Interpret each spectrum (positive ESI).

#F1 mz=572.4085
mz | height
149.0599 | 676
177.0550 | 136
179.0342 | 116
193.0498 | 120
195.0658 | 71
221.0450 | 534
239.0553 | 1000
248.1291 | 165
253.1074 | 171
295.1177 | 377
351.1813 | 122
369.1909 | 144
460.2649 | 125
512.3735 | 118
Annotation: Unknown. RT = 5.9 min

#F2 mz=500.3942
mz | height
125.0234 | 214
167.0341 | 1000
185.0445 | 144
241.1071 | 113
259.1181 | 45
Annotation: Unassigned. RT = 6.1 min

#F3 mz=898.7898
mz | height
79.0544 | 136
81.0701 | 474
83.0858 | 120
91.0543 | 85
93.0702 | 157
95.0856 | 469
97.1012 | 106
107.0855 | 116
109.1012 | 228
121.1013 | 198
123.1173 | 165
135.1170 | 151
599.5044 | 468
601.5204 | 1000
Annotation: Lipid: TG 54:5 (C57H100O6, [M+NH4]+). RT = 6.3 min.
Annotated peaks: 601.5204 C39H69O4+; 599.5044 C39H67O4+; 135.1170 C10H15+; 123.1173 C9H15+; 121.1013 C9H13+; 109.1012 C8H13+; 107.0855 C8H11+; 97.1012 C7H13+; 95.0856 C7H11+; 93.0702 C7H9+; 91.0543 C7H7+; 83.0858 C6H11+; 81.0701 C6H9+; 79.0544 C6H7+

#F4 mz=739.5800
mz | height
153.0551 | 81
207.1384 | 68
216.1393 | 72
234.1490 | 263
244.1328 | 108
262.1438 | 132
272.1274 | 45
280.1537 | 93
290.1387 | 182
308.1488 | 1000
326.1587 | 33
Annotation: No annotation. RT = 6.5 min

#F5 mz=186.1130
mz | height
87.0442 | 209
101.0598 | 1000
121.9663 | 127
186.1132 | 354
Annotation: The ion is C9H16NO3+. RT = 6.5 min.
Annotated peaks: 186.1132 C9H16NO3+ precursor; 101.0598 C5H9O2+ loss of C4H7NO; 87.0442 C4H7O2+ loss of C5H9NO

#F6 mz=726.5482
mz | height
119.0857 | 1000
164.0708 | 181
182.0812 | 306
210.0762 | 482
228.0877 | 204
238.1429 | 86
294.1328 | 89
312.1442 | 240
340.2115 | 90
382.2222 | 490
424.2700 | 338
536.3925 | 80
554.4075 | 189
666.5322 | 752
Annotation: Unknown. RT = 6.6 min

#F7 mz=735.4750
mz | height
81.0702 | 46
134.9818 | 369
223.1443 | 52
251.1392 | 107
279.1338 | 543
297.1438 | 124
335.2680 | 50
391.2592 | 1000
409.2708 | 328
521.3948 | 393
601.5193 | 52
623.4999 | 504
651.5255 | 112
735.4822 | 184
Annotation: No confident match or formula. RT = 6.9 min

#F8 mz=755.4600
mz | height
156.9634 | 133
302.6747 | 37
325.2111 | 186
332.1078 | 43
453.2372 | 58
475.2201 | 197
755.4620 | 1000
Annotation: Unknown. RT = 7.1 min

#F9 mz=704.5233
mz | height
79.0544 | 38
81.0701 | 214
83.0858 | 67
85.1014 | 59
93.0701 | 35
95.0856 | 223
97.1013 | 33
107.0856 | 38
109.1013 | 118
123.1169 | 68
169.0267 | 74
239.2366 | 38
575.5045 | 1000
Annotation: The ion is C38H75NO8P+. Likely class: Glycerophospholipids. RT = 7.2 min.
Annotated peaks: 575.5045 C37H67O4+; 169.0267 C4H10O5P+; 123.1169 C9H15+; 109.1013 C8H13+; 95.0856 C7H11+; 85.1014 C6H13+; 83.0858 C6H11+; 81.0701 C6H9+

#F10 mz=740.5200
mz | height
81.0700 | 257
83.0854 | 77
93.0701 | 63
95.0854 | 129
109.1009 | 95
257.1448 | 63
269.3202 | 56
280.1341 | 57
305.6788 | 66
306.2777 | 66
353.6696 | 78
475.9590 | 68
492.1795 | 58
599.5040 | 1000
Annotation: Level 3: PE 36:4 | C41H74NO8P | [M+H]+. Sum composition; the individual chains are not resolved. RT = 7.2 min.
Annotated peaks: 599.5040 C39H67O4+; 280.1341 C18H18NO2+; 269.3202 C19H41+; 109.1009 C8H13+; 95.0854 C7H11+; 93.0701 C7H9+; 83.0854 C6H11+; 81.0700 C6H9+

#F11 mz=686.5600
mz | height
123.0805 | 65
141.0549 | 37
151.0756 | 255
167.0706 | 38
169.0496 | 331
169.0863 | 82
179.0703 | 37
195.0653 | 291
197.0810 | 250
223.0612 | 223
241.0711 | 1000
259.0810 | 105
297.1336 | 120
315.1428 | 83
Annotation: Not annotated. RT = 7.3 min

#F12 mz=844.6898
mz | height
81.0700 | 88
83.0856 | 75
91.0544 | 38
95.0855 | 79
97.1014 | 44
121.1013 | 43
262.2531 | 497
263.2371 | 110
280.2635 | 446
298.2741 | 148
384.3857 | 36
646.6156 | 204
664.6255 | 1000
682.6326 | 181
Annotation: Ion C48H94NO10+, likely [M+H]+ of C48H93NO10; structure open. Likely class: Sphingolipids. RT = 7.3 min.
Annotated peaks: 682.6326 C42H84NO5+; 664.6255 C42H82NO4+; 646.6156 C42H80NO3+; 298.2741 C18H36NO2+; 280.2635 C18H34NO+; 263.2371 C18H31O+; 262.2531 C18H32N+; 121.1013 C9H13+; 97.1014 C7H13+; 95.0855 C7H11+; 83.0856 C6H11+; 81.0700 C6H9+

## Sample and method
Acquired on: Q-Exactive
Study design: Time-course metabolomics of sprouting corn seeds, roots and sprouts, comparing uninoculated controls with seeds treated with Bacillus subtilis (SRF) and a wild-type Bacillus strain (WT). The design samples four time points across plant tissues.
Run details: run type: blank
Project: Corn Time Laps II
Keywords: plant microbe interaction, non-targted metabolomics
